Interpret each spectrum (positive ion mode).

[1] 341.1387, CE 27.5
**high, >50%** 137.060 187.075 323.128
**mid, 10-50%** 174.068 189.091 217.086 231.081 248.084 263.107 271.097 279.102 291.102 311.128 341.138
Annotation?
Composition C20H21O5+; not identified further.
Annotated peaks: 137.060 = C8H9O2+; 174.068 = C11H10O2+•; 187.075 = C12H11O2+ loss of C8H10O3; 189.091 = C12H13O2+ loss of C8H8O3; 217.086 = C13H13O3+ loss of C7H8O2; 231.081 = C17H11O+ loss of C3H10O4; 248.084 = C17H12O2+•; 263.107 = C18H15O2+ loss of C2H6O3; 271.097 = C16H15O4+ loss of C4H6O; 279.102 = C18H15O3+ loss of C2H6O2; 291.102 = C19H15O3+ loss of CH6O2; 311.128 = C19H19O4+ loss of CH2O; 323.128 = C20H19O4+ loss of H2O; 341.138 = C20H21O5+ precursor

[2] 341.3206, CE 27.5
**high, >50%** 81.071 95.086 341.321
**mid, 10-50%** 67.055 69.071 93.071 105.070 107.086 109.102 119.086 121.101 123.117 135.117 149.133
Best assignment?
Composition C25H41+; not identified further.
Annotated peaks: 67.055 = C5H7+; 69.071 = C5H9+; 81.071 = C6H9+; 93.071 = C7H9+; 95.086 = C7H11+; 105.070 = C8H9+; 107.086 = C8H11+; 109.102 = C8H13+; 119.086 = C9H11+; 121.101 = C9H13+; 123.117 = C9H15+; 135.117 = C10H15+; 149.133 = C11H17+ loss of C14H24; 341.321 = C25H41+ precursor

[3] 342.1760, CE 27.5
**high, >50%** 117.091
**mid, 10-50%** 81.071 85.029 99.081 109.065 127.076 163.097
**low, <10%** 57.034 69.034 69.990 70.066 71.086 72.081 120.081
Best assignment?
C13H28NO9+; most likely C13H24O9 as [M+NH4]+. No structure assigned.
Annotated peaks: 57.034 = C3H5O+; 71.086 = C5H11+; 81.071 = C6H9+; 85.029 = C4H5O2+; 99.081 = C6H11O+; 109.065 = C7H9O+; 117.091 = C6H13O2+; 127.076 = C7H11O2+; 163.097 = C7H15O4+ loss of C6H13NO5

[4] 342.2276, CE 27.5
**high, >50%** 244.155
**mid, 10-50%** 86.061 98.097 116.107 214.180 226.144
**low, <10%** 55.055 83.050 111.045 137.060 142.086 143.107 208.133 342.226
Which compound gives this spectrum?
Ion formula probably C18H32NO5+.
Annotated peaks: 55.055 = C4H7+; 83.050 = C5H7O+; 86.061 = C4H8NO+; 98.097 = C6H12N+; 111.045 = C6H7O2+; 116.107 = C6H14NO+; 137.060 = C8H9O2+; 142.086 = C7H12NO2+; 143.107 = C8H15O2+ loss of C10H17NO3; 208.133 = C12H18NO2+ loss of C6H14O3; 214.180 = C12H24NO2+ loss of C6H8O3; 226.144 = C12H20NO3+ loss of C6H12O2; 244.155 = C12H22NO4+ loss of C6H10O; 342.226 = C18H32NO5+ precursor

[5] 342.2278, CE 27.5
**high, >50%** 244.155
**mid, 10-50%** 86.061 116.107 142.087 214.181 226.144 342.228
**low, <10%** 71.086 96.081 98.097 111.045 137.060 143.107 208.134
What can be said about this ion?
Ion formula probably C18H32NO5+.
Annotated peaks: 71.086 = C5H11+; 86.061 = C4H8NO+; 96.081 = C6H10N+; 98.097 = C6H12N+; 111.045 = C6H7O2+; 116.107 = C6H14NO+; 137.060 = C8H9O2+; 142.087 = C7H12NO2+; 143.107 = C8H15O2+ loss of C10H17NO3; 208.134 = C12H18NO2+ loss of C6H14O3; 214.181 = C12H24NO2+ loss of C6H8O3; 226.144 = C12H20NO3+ loss of C6H12O2; 244.155 = C12H22NO4+ loss of C6H10O; 342.228 = C18H32NO5+ precursor

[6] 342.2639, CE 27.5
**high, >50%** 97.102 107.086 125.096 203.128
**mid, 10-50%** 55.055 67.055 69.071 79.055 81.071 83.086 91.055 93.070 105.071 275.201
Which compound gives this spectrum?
C19H36NO4+; most likely C19H32O4 as [M+NH4]+. No structure assigned.
Annotated peaks: 55.055 = C4H7+; 67.055 = C5H7+; 69.071 = C5H9+; 79.055 = C6H7+; 81.071 = C6H9+; 83.086 = C6H11+; 91.055 = C7H7+; 93.070 = C7H9+; 97.102 = C7H13+; 105.071 = C8H9+; 107.086 = C8H11+; 125.096 = C8H13O+; 203.128 = C10H19O4+ loss of C9H17N; 275.201 = C18H27O2+ loss of CH9NO2

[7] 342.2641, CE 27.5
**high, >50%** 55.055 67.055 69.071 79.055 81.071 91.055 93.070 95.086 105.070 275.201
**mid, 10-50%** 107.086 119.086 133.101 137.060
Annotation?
C19H36NO4+; most likely C19H32O4 as [M+NH4]+. No structure assigned.
Annotated peaks: 55.055 = C4H7+; 67.055 = C5H7+; 69.071 = C5H9+; 79.055 = C6H7+; 81.071 = C6H9+; 91.055 = C7H7+; 93.070 = C7H9+; 95.086 = C7H11+; 105.070 = C8H9+; 107.086 = C8H11+; 119.086 = C9H11+; 133.101 = C10H13+; 137.060 = C8H9O2+; 275.201 = C18H27O2+ loss of CH9NO2

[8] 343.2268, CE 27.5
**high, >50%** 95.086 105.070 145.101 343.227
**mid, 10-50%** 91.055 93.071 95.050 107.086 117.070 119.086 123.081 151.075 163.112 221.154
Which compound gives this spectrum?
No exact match. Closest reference: Tibolone, C#CC1(O)CCC2C3C(C)CC4=C(CCC(=O)C4)C3CCC21C ([M+H]+ 313.2162), shifted by +30.0106 (+CH2O). That gives C22H30O3 ([M+H]+). Treat the relationship as a lead only.
Annotated peaks: 91.055 = C7H7+; 93.071 = C7H9+; 95.050 = C6H7O+; 95.086 = C7H11+; 105.070 = C8H9+; 107.086 = C8H11+; 117.070 = C9H9+; 119.086 = C9H11+; 123.081 = C8H11O+; 145.101 = C11H13+ loss of C11H18O3; 151.075 = C9H11O2+ loss of C13H20O; 163.112 = C11H15O+ loss of C11H16O2; 343.227 = C22H31O3+ precursor

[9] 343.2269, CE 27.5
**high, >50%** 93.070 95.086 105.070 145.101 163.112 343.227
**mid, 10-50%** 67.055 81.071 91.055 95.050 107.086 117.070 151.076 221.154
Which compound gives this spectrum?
Composition C22H31O3+; not identified further.
Annotated peaks: 67.055 = C5H7+; 81.071 = C6H9+; 91.055 = C7H7+; 93.070 = C7H9+; 95.050 = C6H7O+; 95.086 = C7H11+; 105.070 = C8H9+; 107.086 = C8H11+; 117.070 = C9H9+; 145.101 = C11H13+ loss of C11H18O3; 151.076 = C9H11O2+ loss of C13H20O; 163.112 = C11H15O+ loss of C11H16O2; 221.154 = C14H21O2+ loss of C8H10O; 343.227 = C22H31O3+ precursor

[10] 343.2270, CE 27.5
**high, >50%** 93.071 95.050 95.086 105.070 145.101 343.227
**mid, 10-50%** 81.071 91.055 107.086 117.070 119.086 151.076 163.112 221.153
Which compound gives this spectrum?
Composition C22H31O3+; not identified further.
Annotated peaks: 81.071 = C6H9+; 91.055 = C7H7+; 93.071 = C7H9+; 95.050 = C6H7O+; 95.086 = C7H11+; 105.070 = C8H9+; 107.086 = C8H11+; 117.070 = C9H9+; 119.086 = C9H11+; 145.101 = C11H13+ loss of C11H18O3; 151.076 = C9H11O2+ loss of C13H20O; 163.112 = C11H15O+ loss of C11H16O2; 221.153 = C14H21O2+ loss of C8H10O; 343.227 = C22H31O3+ precursor

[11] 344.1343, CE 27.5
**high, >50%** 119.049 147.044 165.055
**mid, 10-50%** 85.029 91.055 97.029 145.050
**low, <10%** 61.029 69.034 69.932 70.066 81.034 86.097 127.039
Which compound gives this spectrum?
Composition C15H22NO8+; not identified further.
Annotated peaks: 61.029 = C2H5O2+; 69.034 = C4H5O+; 81.034 = C5H5O+; 85.029 = C4H5O2+; 91.055 = C7H7+; 97.029 = C5H5O2+; 119.049 = C8H7O+; 127.039 = C6H7O3+; 145.050 = C6H9O4+ loss of C9H13NO4; 147.044 = C9H7O2+ loss of C6H15NO6; 165.055 = C9H9O3+ loss of C6H13NO5

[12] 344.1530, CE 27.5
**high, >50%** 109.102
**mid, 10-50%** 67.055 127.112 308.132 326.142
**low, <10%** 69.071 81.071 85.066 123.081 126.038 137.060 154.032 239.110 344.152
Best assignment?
Ion formula probably C16H26NO5S+.
Annotated peaks: 67.055 = C5H7+; 69.071 = C5H9+; 81.071 = C6H9+; 85.066 = C5H9O+; 109.102 = C8H13+; 123.081 = C8H11O+; 126.038 = C6H8NS+; 127.112 = C8H15O+; 137.060 = C8H9O2+; 154.032 = C7H8NOS+ loss of C9H18O4; 239.110 = C13H19O2S+ loss of C3H7NO3; 308.132 = C16H22NO3S+ loss of 2 H2O; 326.142 = C16H24NO4S+ loss of H2O; 344.152 = C16H26NO5S+ precursor

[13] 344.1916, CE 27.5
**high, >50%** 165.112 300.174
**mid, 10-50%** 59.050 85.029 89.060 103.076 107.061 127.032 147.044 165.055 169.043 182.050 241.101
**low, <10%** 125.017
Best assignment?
C13H30NO9+; most likely C13H26O9 as [M+NH4]+. No structure assigned.
Ranked candidates for C13H26O9 [M+NH4]+: COCCOCCOCCOC1OC(CO)C(O)C(O)C1O (in silico): 21%; something else: 79%
Annotated peaks: 59.050 = C3H7O+; 85.029 = C4H5O2+; 89.060 = C4H9O2+; 103.076 = C5H11O2+; 147.044 = C9H7O2+ loss of C4H23NO7; 165.055 = C9H9O3+ loss of C4H21NO6; 165.112 = C7H17O4+ loss of C6H13NO5

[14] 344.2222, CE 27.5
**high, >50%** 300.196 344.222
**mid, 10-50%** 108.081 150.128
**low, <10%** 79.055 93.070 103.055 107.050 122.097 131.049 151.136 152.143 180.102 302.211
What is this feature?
Composition C21H30NO3+; not identified further.
Annotated peaks: 79.055 = C6H7+; 93.070 = C7H9+; 103.055 = C8H7+; 107.050 = C7H7O+; 108.081 = C7H10N+; 122.097 = C8H12N+; 131.049 = C9H7O+; 150.128 = C10H16N+ loss of C11H14O3; 152.143 = C10H18N+ loss of C11H12O3; 180.102 = C10H14NO2+ loss of C11H16O; 300.196 = C19H26NO2+ loss of C2H4O; 344.222 = C21H30NO3+ precursor

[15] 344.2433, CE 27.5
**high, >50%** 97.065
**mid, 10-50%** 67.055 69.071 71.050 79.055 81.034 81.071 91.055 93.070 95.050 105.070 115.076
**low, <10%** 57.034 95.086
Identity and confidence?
C18H34NO5+; most likely C18H30O5 as [M+NH4]+. No structure assigned.
Annotated peaks: 57.034 = C3H5O+; 67.055 = C5H7+; 69.071 = C5H9+; 71.050 = C4H7O+; 79.055 = C6H7+; 81.034 = C5H5O+; 81.071 = C6H9+; 91.055 = C7H7+; 93.070 = C7H9+; 95.050 = C6H7O+; 95.086 = C7H11+; 97.065 = C6H9O+; 105.070 = C8H9+; 115.076 = C6H11O2+

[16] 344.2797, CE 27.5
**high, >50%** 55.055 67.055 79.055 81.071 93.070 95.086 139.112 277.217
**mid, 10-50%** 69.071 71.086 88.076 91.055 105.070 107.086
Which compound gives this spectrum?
Composition C19H38NO4+; not identified further.
Annotated peaks: 55.055 = C4H7+; 67.055 = C5H7+; 69.071 = C5H9+; 71.086 = C5H11+; 79.055 = C6H7+; 81.071 = C6H9+; 91.055 = C7H7+; 93.070 = C7H9+; 95.086 = C7H11+; 105.070 = C8H9+; 107.086 = C8H11+; 139.112 = C9H15O+; 277.217 = C18H29O2+ loss of CH9NO2

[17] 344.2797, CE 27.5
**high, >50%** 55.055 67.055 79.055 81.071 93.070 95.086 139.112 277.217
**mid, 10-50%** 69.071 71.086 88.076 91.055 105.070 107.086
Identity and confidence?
Composition C19H38NO4+; not identified further.
Annotated peaks: 55.055 = C4H7+; 67.055 = C5H7+; 69.071 = C5H9+; 71.086 = C5H11+; 79.055 = C6H7+; 81.071 = C6H9+; 91.055 = C7H7+; 93.070 = C7H9+; 95.086 = C7H11+; 105.070 = C8H9+; 107.086 = C8H11+; 139.112 = C9H15O+; 277.217 = C18H29O2+ loss of CH9NO2

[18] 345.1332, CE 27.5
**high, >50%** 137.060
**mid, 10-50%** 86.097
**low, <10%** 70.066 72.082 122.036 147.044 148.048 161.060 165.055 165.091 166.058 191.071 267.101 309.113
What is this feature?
Formula only (level 4): C19H20O6, [M+H]+.
Annotated peaks: 137.060 = C8H9O2+; 147.044 = C9H7O2+ loss of C10H14O4; 161.060 = C10H9O2+ loss of C9H12O4; 165.055 = C9H9O3+ loss of C10H12O3; 165.091 = C10H13O2+ loss of C9H8O4; 191.071 = C11H11O3+ loss of C8H10O3; 267.101 = C17H15O3+ loss of C2H6O3; 309.113 = C19H17O4+ loss of 2 H2O

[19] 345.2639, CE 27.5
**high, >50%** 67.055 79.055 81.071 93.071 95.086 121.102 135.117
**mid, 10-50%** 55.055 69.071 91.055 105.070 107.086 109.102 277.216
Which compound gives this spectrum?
C19H37O5+; most likely C19H36O5 as [M+H]+. No structure assigned.
Annotated peaks: 55.055 = C4H7+; 67.055 = C5H7+; 69.071 = C5H9+; 79.055 = C6H7+; 81.071 = C6H9+; 91.055 = C7H7+; 93.071 = C7H9+; 95.086 = C7H11+; 105.070 = C8H9+; 107.086 = C8H11+; 109.102 = C8H13+; 121.102 = C9H13+; 135.117 = C10H15+; 277.216 = C18H29O2+ loss of CH8O3

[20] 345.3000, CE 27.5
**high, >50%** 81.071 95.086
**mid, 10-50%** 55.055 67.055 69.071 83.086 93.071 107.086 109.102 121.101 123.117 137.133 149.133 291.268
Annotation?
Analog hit: FA 18:1;O2 | [M+H]+ | delta +30.0470 | +C2H6. So [M+H]+ of C20H40O4. The formula is firmer than the structure.
Annotated peaks: 55.055 = C4H7+; 67.055 = C5H7+; 69.071 = C5H9+; 81.071 = C6H9+; 83.086 = C6H11+; 93.071 = C7H9+; 95.086 = C7H11+; 107.086 = C8H11+; 109.102 = C8H13+; 121.101 = C9H13+; 123.117 = C9H15+; 137.133 = C10H17+; 149.133 = C11H17+ loss of C9H24O4

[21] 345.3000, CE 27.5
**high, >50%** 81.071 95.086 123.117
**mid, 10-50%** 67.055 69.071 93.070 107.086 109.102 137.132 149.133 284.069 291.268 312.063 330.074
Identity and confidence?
C20H41O4+; most likely C20H40O4 as [M+H]+. No structure assigned.
Annotated peaks: 67.055 = C5H7+; 69.071 = C5H9+; 81.071 = C6H9+; 93.070 = C7H9+; 95.086 = C7H11+; 107.086 = C8H11+; 109.102 = C8H13+; 123.117 = C9H15+; 137.132 = C10H17+; 149.133 = C11H17+ loss of C9H24O4

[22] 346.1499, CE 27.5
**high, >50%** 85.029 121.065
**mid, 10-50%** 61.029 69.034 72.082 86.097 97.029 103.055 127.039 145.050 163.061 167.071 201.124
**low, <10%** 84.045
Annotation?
Composition C15H24NO8+; not identified further.
Annotated peaks: 61.029 = C2H5O2+; 69.034 = C4H5O+; 85.029 = C4H5O2+; 97.029 = C5H5O2+; 103.055 = C8H7+; 121.065 = C8H9O+; 127.039 = C6H7O3+; 145.050 = C6H9O4+; 163.061 = C6H11O5+ loss of C9H13NO3; 167.071 = C9H11O3+ loss of C6H13NO5

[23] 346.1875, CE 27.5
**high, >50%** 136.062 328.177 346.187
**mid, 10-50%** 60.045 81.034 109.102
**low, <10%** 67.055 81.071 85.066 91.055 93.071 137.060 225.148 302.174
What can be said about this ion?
Ion formula probably C17H24N5O3+.
Annotated peaks: 60.045 = C2H6NO+; 67.055 = C5H7+; 81.034 = C5H5O+; 81.071 = C6H9+; 85.066 = C5H9O+; 91.055 = C7H7+; 93.071 = C7H9+; 109.102 = C8H13+; 136.062 = C5H6N5+; 137.060 = C8H9O2+; 225.148 = C13H21O3+ loss of C4H3N5; 328.177 = C17H22N5O2+ loss of H2O; 346.187 = C17H24N5O3+ precursor

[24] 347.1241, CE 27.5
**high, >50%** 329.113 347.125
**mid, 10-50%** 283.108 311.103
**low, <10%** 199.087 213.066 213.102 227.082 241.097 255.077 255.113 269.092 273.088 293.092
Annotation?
C17H19N2O6+; most likely C17H18N2O6 as [M+H]+. No structure assigned.
Ranked candidates for C17H18N2O6 [M+H]+: O=Cc1cc(CCC(=O)O)c(Cc2[nH]c(C=O)cc2CCC(=O)O)[nH]1: 20%; something else: 80%
Annotated peaks: 199.087 = C12H11N2O+ loss of C5H8O5; 213.066 = C12H9N2O2+ loss of C5H10O4; 227.082 = C13H11N2O2+ loss of C4H8O4; 241.097 = C14H13N2O2+ loss of C3H6O4; 255.077 = C14H11N2O3+ loss of C3H8O3; 255.113 = C15H15N2O2+ loss of C2H4O4; 269.092 = C15H13N2O3+ loss of C2H6O3; 273.088 = C14H13N2O4+ loss of C3H6O2; 283.108 = C16H15N2O3+ loss of CH2O2 + H2O; 293.092 = C17H13N2O3+ loss of 3 H2O; 311.103 = C17H15N2O4+ loss of 2 H2O; 329.113 = C17H17N2O5+ loss of H2O; 347.125 = C17H19N2O6+ precursor

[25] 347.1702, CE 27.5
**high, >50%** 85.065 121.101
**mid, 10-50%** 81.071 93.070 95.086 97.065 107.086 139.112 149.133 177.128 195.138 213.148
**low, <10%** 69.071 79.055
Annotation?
C16H27O8+; most likely C16H26O8 as [M+H]+. No structure assigned.
Annotated peaks: 69.071 = C5H9+; 79.055 = C6H7+; 81.071 = C6H9+; 85.065 = C5H9O+; 93.070 = C7H9+; 95.086 = C7H11+; 97.065 = C6H9O+; 107.086 = C8H11+; 121.101 = C9H13+; 139.112 = C9H15O+; 149.133 = C11H17+ loss of C5H10O8; 177.128 = C12H17O+ loss of C4H10O7; 195.138 = C12H19O2+ loss of C4H8O6; 213.148 = C12H21O3+ loss of C4H6O5

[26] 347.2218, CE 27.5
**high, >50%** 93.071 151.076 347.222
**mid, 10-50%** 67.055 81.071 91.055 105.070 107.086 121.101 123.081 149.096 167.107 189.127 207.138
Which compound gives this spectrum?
Composition C21H31O4+; not identified further.
Annotated peaks: 67.055 = C5H7+; 81.071 = C6H9+; 91.055 = C7H7+; 93.071 = C7H9+; 105.070 = C8H9+; 107.086 = C8H11+; 121.101 = C9H13+; 123.081 = C8H11O+; 149.096 = C10H13O+ loss of C11H18O3; 151.076 = C9H11O2+ loss of C12H20O2; 167.107 = C10H15O2+ loss of C11H16O2; 189.127 = C13H17O+ loss of C8H14O3; 207.138 = C13H19O2+ loss of C8H12O2; 347.222 = C21H31O4+ precursor

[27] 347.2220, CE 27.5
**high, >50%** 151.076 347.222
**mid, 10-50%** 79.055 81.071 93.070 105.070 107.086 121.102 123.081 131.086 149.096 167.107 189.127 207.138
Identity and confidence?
Composition C21H31O4+; not identified further.
Annotated peaks: 79.055 = C6H7+; 81.071 = C6H9+; 93.070 = C7H9+; 105.070 = C8H9+; 107.086 = C8H11+; 121.102 = C9H13+; 123.081 = C8H11O+; 131.086 = C10H11+; 149.096 = C10H13O+ loss of C11H18O3; 151.076 = C9H11O2+ loss of C12H20O2; 167.107 = C10H15O2+ loss of C11H16O2; 189.127 = C13H17O+ loss of C8H14O3; 207.138 = C13H19O2+ loss of C8H12O2; 347.222 = C21H31O4+ precursor

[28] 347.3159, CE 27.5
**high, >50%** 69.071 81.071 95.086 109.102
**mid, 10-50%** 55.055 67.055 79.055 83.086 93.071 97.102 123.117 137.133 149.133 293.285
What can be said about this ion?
C20H43O4+; most likely C20H42O4 as [M+H]+. No structure assigned.
Annotated peaks: 55.055 = C4H7+; 67.055 = C5H7+; 69.071 = C5H9+; 79.055 = C6H7+; 81.071 = C6H9+; 83.086 = C6H11+; 93.071 = C7H9+; 95.086 = C7H11+; 97.102 = C7H13+; 109.102 = C8H13+; 123.117 = C9H15+; 137.133 = C10H17+; 149.133 = C11H17+ loss of C9H26O4; 293.285 = C20H37O+ loss of 3 H2O

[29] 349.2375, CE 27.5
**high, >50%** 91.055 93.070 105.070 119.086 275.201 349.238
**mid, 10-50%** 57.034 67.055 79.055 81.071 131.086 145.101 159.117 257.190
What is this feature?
Composition C21H33O4+; not identified further.
Ranked candidates for C21H34O5 [M+H-H2O]+: CCC=CCC1C(=O)C=CC1CCCCCCCC(=O)OCC(O)CO: 38%; something else: 62%
Annotated peaks: 57.034 = C3H5O+; 67.055 = C5H7+; 79.055 = C6H7+; 81.071 = C6H9+; 91.055 = C7H7+; 93.070 = C7H9+; 105.070 = C8H9+; 119.086 = C9H11+; 131.086 = C10H11+; 145.101 = C11H13+; 159.117 = C12H15+ loss of C9H18O4; 257.190 = C18H25O+ loss of C3H8O3; 275.201 = C18H27O2+ loss of C3H6O2; 349.238 = C21H33O4+ precursor

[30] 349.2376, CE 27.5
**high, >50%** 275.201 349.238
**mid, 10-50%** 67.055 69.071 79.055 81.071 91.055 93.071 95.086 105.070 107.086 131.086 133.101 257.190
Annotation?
Composition C21H33O4+; not identified further.
Ranked candidates for C21H34O5 [M+H-H2O]+: CCC=CCC1C(=O)C=CC1CCCCCCCC(=O)OCC(O)CO: 38%; something else: 62%
Annotated peaks: 67.055 = C5H7+; 69.071 = C5H9+; 79.055 = C6H7+; 81.071 = C6H9+; 91.055 = C7H7+; 93.071 = C7H9+; 95.086 = C7H11+; 105.070 = C8H9+; 107.086 = C8H11+; 131.086 = C10H11+; 133.101 = C10H13+; 257.190 = C18H25O+ loss of C3H8O3; 275.201 = C18H27O2+ loss of C3H6O2; 349.238 = C21H33O4+ precursor

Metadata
Organism listed for the study: Solanum nigrum
Mass spectrometer: Q Exactive
Data set: Reference metabolome of Solanum nigrum, several tissues, redundant spectra removed
